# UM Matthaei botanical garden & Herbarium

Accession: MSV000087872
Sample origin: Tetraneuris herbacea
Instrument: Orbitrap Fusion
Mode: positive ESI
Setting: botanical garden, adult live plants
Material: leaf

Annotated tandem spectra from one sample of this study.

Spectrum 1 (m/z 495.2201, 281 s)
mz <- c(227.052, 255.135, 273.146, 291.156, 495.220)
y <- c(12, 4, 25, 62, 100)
ion <- c("C8H12NaO6+", "C15H20NaO2+", "C15H22NaO3+", "C15H24NaO4+", "C23H36NaO10+ (precursor)")
Annotation: Ion C23H36NaO10+, likely [M+Na]+ of C23H36O10; structure open.

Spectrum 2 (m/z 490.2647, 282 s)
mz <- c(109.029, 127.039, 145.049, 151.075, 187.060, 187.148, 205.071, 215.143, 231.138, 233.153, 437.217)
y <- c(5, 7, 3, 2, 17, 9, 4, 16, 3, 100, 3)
ion <- c("C6H5O2+", "C6H7O3+", NA, NA, "C8H11O5+", "C14H19+", "C8H13O6+", "C15H19O+", NA, "C15H21O2+", NA)
Annotation: Ion C23H40NO10+, likely [M+NH4]+ of C23H36O10; structure open. Likely class: Prenol lipids.

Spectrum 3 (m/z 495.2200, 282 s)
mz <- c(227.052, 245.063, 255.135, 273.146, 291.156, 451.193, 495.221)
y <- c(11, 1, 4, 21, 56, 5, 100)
ion <- c("C8H12NaO6+", NA, "C15H20NaO2+", "C15H22NaO3+", "C15H24NaO4+", "C21H32NaO9+ (loss of C2H4O)", "C23H36NaO10+ (precursor)")
Annotation: Ion C23H36NaO10+, likely [M+Na]+ of C23H36O10; structure open.

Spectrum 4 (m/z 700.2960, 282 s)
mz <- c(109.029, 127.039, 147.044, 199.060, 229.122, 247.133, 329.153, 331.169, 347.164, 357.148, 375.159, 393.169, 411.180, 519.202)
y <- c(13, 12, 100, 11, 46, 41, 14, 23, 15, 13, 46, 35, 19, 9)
ion <- c("C6H5O2+", "C6H7O3+", "C9H7O2+", "C9H11O5+", "C15H17O2+", "C15H19O3+", "C23H21O2+", "C23H23O2+", "C23H23O3+", "C24H21O3+", "C24H23O4+", "C24H25O5+", "C24H27O6+", "C30H31O8+")
Annotation: Ion C36H46NO13+, likely [M+NH4]+ of C36H42O13; structure open.

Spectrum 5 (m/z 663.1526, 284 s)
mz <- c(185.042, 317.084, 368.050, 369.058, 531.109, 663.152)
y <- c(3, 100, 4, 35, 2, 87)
ion <- c(NA, "C11H18NaO9+", NA, "C17H14NaO8+", NA, "C28H32NaO17+ (precursor)")
Annotation: Ion C28H32NaO17+, likely [M+Na]+ of C28H32O17; structure open. Likely class: Flavonoids.

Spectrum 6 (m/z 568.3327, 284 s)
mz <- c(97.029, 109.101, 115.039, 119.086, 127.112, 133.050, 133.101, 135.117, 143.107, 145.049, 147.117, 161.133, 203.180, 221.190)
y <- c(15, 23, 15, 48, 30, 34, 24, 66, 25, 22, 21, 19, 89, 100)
ion <- c("C5H5O2+", "C8H13+", "C5H7O3+", "C9H11+", "C8H15O+", "C5H9O4+", "C10H13+", "C10H15+", "C8H15O2+", "C6H9O4+", "C11H15+", "C12H17+", "C15H23+", "C15H25O+")
Annotation: Ion C26H50NO12+, likely [M+NH4]+ of C26H46O12; structure open.

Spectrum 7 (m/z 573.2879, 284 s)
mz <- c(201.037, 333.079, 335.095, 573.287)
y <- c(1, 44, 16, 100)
ion <- c(NA, "C11H18NaO10+", "C11H20NaO10+", "C26H46NaO12+ (precursor)")
Annotation: Ion C26H46NaO12+, likely [M+Na]+ of C26H46O12; structure open.

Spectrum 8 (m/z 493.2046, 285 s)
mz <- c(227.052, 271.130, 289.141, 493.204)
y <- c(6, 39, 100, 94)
ion <- c("C8H12NaO6+", "C15H20NaO3+", "C15H22NaO4+", "C23H34NaO10+ (precursor)")
Annotation: Ion C23H34NaO10+, likely [M+Na]+ of C23H34O10; structure open.

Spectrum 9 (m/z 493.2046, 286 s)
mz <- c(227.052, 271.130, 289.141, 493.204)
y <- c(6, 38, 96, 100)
ion <- c("C8H12NaO6+", "C15H20NaO3+", "C15H22NaO4+", "C23H34NaO10+ (precursor)")
Annotation: Ion C23H34NaO10+, likely [M+Na]+ of C23H34O10; structure open.

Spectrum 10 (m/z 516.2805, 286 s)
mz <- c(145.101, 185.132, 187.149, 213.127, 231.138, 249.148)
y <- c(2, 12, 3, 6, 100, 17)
ion <- c(NA, "C14H17+", NA, "C15H17O+", "C15H19O2+", "C15H21O3+")
Annotation: Ion C25H42NO10+, likely [M+NH4]+ of C25H38O10; structure open.

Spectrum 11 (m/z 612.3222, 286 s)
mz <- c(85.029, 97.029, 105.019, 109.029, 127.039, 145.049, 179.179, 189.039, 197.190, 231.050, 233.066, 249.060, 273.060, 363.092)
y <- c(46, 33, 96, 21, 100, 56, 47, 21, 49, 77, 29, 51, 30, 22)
ion <- c("C4H5O2+", "C5H5O2+", "C3H5O4+", "C6H5O2+", "C6H7O3+", "C6H9O4+", "C13H23+", "C7H9O6+", "C13H25O+", "C9H11O7+", "C9H13O7+", "C9H13O8+", "C11H13O8+", NA)
Annotation: Ion C27H50NO14+, likely [M+NH4]+ of C27H46O14; structure open.

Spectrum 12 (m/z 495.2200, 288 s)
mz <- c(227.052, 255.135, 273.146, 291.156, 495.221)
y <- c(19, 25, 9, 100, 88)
ion <- c("C8H12NaO6+", "C15H20NaO2+", "C15H22NaO3+", "C15H24NaO4+", "C23H36NaO10+ (precursor)")
Annotation: Ion C23H36NaO10+, likely [M+Na]+ of C23H36O10; structure open.

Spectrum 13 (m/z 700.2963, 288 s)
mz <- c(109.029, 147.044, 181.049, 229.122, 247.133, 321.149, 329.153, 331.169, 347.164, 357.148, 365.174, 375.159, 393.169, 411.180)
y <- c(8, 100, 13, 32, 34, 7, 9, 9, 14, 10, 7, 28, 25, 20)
ion <- c("C6H5O2+", "C9H7O2+", "C9H9O4+", "C15H17O2+", "C15H19O3+", "C21H21O3+", "C23H21O2+", "C23H23O2+", "C23H23O3+", "C24H21O3+", "C23H25O4+", "C24H23O4+", "C24H25O5+", "C24H27O6+")
Annotation: Ion C36H46NO13+, likely [M+NH4]+ of C36H42O13; structure open.

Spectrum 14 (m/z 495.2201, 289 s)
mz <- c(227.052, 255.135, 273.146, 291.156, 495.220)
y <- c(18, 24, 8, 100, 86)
ion <- c("C8H12NaO6+", "C15H20NaO2+", "C15H22NaO3+", "C15H24NaO4+", "C23H36NaO10+ (precursor)")
Annotation: Ion C23H36NaO10+, likely [M+Na]+ of C23H36O10; structure open.

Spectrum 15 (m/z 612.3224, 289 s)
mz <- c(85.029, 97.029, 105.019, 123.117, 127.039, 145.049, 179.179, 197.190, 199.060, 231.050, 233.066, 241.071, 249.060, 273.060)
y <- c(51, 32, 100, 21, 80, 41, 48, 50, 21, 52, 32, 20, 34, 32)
ion <- c("C4H5O2+", "C5H5O2+", "C3H5O4+", "C9H15+", "C6H7O3+", "C6H9O4+", "C13H23+", "C13H25O+", "C9H11O5+", "C9H11O7+", "C9H13O7+", "C11H13O6+", "C9H13O8+", "C11H13O8+")
Annotation: Ion C27H50NO14+, likely [M+NH4]+ of C27H46O14; structure open.

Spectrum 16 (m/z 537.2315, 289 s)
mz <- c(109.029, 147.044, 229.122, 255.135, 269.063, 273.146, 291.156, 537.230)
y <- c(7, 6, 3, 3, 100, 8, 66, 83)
ion <- c("C6H5O2+", "C9H7O2+", NA, NA, "C10H14NaO7+", "C15H22NaO3+", "C15H24NaO4+", "C25H38NaO11+ (precursor)")
Annotation: Ion C25H38NaO11+, likely [M+Na]+ of C25H38O11; structure open.

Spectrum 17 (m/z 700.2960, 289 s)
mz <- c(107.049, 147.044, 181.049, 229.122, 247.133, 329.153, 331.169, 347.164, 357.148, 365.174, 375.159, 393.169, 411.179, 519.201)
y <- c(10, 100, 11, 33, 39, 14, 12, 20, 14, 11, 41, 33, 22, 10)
ion <- c("C7H7O+", "C9H7O2+", "C9H9O4+", "C15H17O2+", "C15H19O3+", "C23H21O2+", "C23H23O2+", "C23H23O3+", "C24H21O3+", "C23H25O4+", "C24H23O4+", "C24H25O5+", "C24H27O6+", "C30H31O8+")
Annotation: Ion C36H46NO13+, likely [M+NH4]+ of C36H42O13; structure open.

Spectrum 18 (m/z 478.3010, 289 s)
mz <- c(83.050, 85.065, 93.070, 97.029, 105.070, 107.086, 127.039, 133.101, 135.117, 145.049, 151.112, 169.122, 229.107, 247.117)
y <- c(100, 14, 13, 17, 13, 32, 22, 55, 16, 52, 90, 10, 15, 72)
ion <- c("C5H7O+", "C5H9O+", "C7H9+", "C5H5O2+", "C8H9+", "C8H11+", "C6H7O3+", "C10H13+", "C10H15+", "C6H9O4+", "C10H15O+", "C10H17O2+", "C11H17O5+", "C11H19O6+")
Annotation: Ion C23H44NO9+, likely [M+NH4]+ of C23H40O9; structure open.

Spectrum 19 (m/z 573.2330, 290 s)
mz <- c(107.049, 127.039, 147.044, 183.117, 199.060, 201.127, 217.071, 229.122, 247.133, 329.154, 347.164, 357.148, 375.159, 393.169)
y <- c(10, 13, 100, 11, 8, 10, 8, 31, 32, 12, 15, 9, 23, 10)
ion <- c("C7H7O+", "C6H7O3+", "C9H7O2+", "C14H15+", "C9H11O5+", "C14H17O+", "C9H13O6+", "C15H17O2+", "C15H19O3+", "C23H21O2+", "C23H23O3+", NA, "C24H23O4+", "C24H25O5+")
Annotation: The ion is C30H37O11+.

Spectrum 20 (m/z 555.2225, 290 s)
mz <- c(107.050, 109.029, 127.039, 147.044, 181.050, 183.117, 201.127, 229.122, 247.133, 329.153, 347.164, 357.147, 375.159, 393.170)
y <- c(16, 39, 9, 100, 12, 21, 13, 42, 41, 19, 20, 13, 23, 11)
ion <- c("C7H7O+", "C6H5O2+", "C6H7O3+", "C9H7O2+", "C9H9O4+", "C14H15+", "C14H17O+", "C15H17O2+", "C15H19O3+", "C23H21O2+", "C23H23O3+", "C24H21O3+", "C24H23O4+", "C24H25O5+")
Annotation: The ion is C30H35O10+.

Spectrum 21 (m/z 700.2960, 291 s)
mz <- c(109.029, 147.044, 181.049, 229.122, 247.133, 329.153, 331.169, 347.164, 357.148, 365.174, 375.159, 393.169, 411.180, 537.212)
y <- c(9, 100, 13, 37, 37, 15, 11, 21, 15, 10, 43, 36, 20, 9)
ion <- c("C6H5O2+", "C9H7O2+", "C9H9O4+", "C15H17O2+", "C15H19O3+", "C23H21O2+", "C23H23O2+", "C23H23O3+", "C24H21O3+", "C23H25O4+", "C24H23O4+", "C24H25O5+", "C24H27O6+", "C30H33O9+")
Annotation: Ion C36H46NO13+, likely [M+NH4]+ of C36H42O13; structure open.

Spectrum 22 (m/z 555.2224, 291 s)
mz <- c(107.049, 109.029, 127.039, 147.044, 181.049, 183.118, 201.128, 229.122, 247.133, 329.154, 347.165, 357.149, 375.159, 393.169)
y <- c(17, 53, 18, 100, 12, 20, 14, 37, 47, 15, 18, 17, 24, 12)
ion <- c("C7H7O+", "C6H5O2+", "C6H7O3+", "C9H7O2+", "C9H9O4+", "C14H15+", "C14H17O+", "C15H17O2+", "C15H19O3+", "C23H21O2+", "C23H23O3+", "C24H21O3+", "C24H23O4+", "C24H25O5+")
Annotation: The ion is C30H35O10+.

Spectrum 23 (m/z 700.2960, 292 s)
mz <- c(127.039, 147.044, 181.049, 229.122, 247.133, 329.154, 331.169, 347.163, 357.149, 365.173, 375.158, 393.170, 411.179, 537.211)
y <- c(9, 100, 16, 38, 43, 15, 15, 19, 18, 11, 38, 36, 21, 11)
ion <- c("C6H7O3+", "C9H7O2+", "C9H9O4+", "C15H17O2+", "C15H19O3+", "C23H21O2+", "C23H23O2+", "C23H23O3+", "C24H21O3+", "C23H25O4+", "C24H23O4+", "C24H25O5+", "C24H27O6+", "C30H33O9+")
Annotation: Ion C36H46NO13+, likely [M+NH4]+ of C36H42O13; structure open.

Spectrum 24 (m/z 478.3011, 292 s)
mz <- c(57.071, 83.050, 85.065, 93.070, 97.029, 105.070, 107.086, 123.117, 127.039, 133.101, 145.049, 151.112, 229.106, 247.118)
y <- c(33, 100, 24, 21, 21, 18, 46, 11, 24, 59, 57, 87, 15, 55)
ion <- c("C4H9+", "C5H7O+", "C5H9O+", "C7H9+", "C5H5O2+", "C8H9+", "C8H11+", "C9H15+", "C6H7O3+", "C10H13+", "C6H9O4+", "C10H15O+", "C11H17O5+", "C11H19O6+")
Annotation: Ion C23H44NO9+, likely [M+NH4]+ of C23H40O9; structure open.

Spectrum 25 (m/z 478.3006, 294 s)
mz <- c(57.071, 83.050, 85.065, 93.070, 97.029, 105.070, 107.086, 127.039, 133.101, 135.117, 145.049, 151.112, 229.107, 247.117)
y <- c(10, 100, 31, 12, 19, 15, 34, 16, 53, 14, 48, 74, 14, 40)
ion <- c("C4H9+", "C5H7O+", "C5H9O+", "C7H9+", "C5H5O2+", "C8H9+", "C8H11+", "C6H7O3+", "C10H13+", "C10H15+", "C6H9O4+", "C10H15O+", "C11H17O5+", "C11H19O6+")
Annotation: Ion C23H44NO9+, likely [M+NH4]+ of C23H40O9; structure open.

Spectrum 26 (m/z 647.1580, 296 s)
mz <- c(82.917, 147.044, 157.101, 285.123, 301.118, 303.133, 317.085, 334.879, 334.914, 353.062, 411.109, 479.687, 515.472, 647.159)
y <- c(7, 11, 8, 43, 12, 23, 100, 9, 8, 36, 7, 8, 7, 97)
ion <- c(NA, "C9H7O2+", "C12H13+", NA, NA, NA, "C11H18NaO9+", NA, NA, "C17H14NaO7+", "C22H19O8+", NA, NA, "C28H32NaO16+ (precursor)")
Annotation: The ion is C28H32NaO16+.
Possible structures for C28H32O16 [M+Na]+ (probability): COc1ccc(-c2oc3cc(OC4OC(COC5OCC(O)C(O)C5O)C(O)C(O)C4O)cc(O)c3c(=O)c2OC)cc1O 0.14; COc1cc(O)c2c(=O)c(OC3OC(CO)C(OC4OCC(O)C(O)C4O)C(O)C3O)c(-c3ccc(O)c(OC)c3)oc2c1 0.06; COc1cc(O)c2c(=O)c(O)c(-c3ccc(OC4OC(CO)C(O)C(O)C4OC4OCC(O)(CO)C4O)c(OC)c3)oc2c1 0.05; COc1ccc(-c2oc3cc(OC4OC(COC5OC(CO)C(O)C5O)C(O)C(O)C4O)cc(O)c3c(=O)c2OC)cc1O 0.04; not listed 0.71

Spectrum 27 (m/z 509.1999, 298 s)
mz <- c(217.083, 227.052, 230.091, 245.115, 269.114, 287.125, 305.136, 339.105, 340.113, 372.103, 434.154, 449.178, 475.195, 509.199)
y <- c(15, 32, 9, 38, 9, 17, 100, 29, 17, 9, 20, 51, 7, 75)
ion <- c("C11H14NaO3+", "C8H12NaO6+", NA, "C13H18NaO3+", "C15H18NaO3+", "C15H20NaO4+", "C15H22NaO5+", "C14H20NaO8+", "C14H21NaO8+•", NA, "C20H27NaO9+•", "C21H30NaO9+ (loss of C2H4O2)", NA, "C23H34NaO11+ (precursor)")
Annotation: Ion C23H34NaO11+, likely [M+Na]+ of C23H34O11; structure open.

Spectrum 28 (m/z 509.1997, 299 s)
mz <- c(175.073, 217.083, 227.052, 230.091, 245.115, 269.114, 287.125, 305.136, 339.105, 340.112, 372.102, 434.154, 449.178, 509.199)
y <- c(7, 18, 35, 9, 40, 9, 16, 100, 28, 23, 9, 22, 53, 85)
ion <- c("C9H12NaO2+", "C11H14NaO3+", "C8H12NaO6+", NA, "C13H18NaO3+", "C15H18NaO3+", "C15H20NaO4+", "C15H22NaO5+", "C14H20NaO8+", "C14H21NaO8+•", NA, "C20H27NaO9+•", "C21H30NaO9+ (loss of C2H4O2)", "C23H34NaO11+ (precursor)")
Annotation: Ion C23H34NaO11+, likely [M+Na]+ of C23H34O11; structure open.

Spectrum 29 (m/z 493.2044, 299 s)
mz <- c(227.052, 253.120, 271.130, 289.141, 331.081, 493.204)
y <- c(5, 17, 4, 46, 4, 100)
ion <- c("C8H12NaO6+", "C15H18NaO2+", "C15H20NaO3+", "C15H22NaO4+", "C15H16NaO7+", "C23H34NaO10+ (precursor)")
Annotation: Ion C23H34NaO10+, likely [M+Na]+ of C23H34O10; structure open.

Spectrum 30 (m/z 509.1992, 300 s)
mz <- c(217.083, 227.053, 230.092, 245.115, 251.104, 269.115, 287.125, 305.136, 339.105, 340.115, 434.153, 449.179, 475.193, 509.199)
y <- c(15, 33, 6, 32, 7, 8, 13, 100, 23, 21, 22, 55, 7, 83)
ion <- c("C11H14NaO3+", "C8H12NaO6+", NA, "C13H18NaO3+", "C15H16NaO2+", "C15H18NaO3+", "C15H20NaO4+", "C15H22NaO5+", "C14H20NaO8+", NA, NA, "C21H30NaO9+ (loss of C2H4O2)", NA, "C23H34NaO11+ (precursor)")
Annotation: Ion C23H34NaO11+, likely [M+Na]+ of C23H34O11; structure open.

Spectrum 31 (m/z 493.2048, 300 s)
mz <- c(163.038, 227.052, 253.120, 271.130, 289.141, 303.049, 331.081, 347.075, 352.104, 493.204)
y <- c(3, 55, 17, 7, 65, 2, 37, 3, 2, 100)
ion <- c("C9H7O3+", "C8H12NaO6+", "C15H18NaO2+", "C15H20NaO3+", "C15H22NaO4+", NA, "C15H16NaO7+", "C15H16NaO8+", NA, "C23H34NaO10+ (precursor)")
Annotation: Ion C23H34NaO10+, likely [M+Na]+ of C23H34O10; structure open.

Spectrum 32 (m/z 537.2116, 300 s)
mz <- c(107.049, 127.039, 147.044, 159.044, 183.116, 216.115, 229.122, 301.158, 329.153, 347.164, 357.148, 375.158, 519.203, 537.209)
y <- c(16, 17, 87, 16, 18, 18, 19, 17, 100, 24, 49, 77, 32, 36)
ion <- c("C7H7O+", "C6H7O3+", "C9H7O2+", "C10H7O2+", "C14H15+", "C14H16O2+•", "C15H17O2+", "C22H21O+", "C23H21O2+", "C23H23O3+", "C24H21O3+", "C24H23O4+", "C30H31O8+ (loss of H2O)", "C30H33O9+ (precursor)")
Annotation: The ion is C30H33O9+.

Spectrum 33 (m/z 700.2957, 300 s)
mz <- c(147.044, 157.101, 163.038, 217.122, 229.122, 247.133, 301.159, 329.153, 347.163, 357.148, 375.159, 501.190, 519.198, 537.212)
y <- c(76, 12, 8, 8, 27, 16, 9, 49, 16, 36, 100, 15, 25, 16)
ion <- c("C9H7O2+", "C12H13+", NA, "C14H17O2+", "C15H17O2+", "C15H19O3+", "C22H21O+", "C23H21O2+", "C23H23O3+", "C24H21O3+", "C24H23O4+", NA, "C22H33NO13+•", "C30H33O9+")
Annotation: The ion is C36H46NO13+.
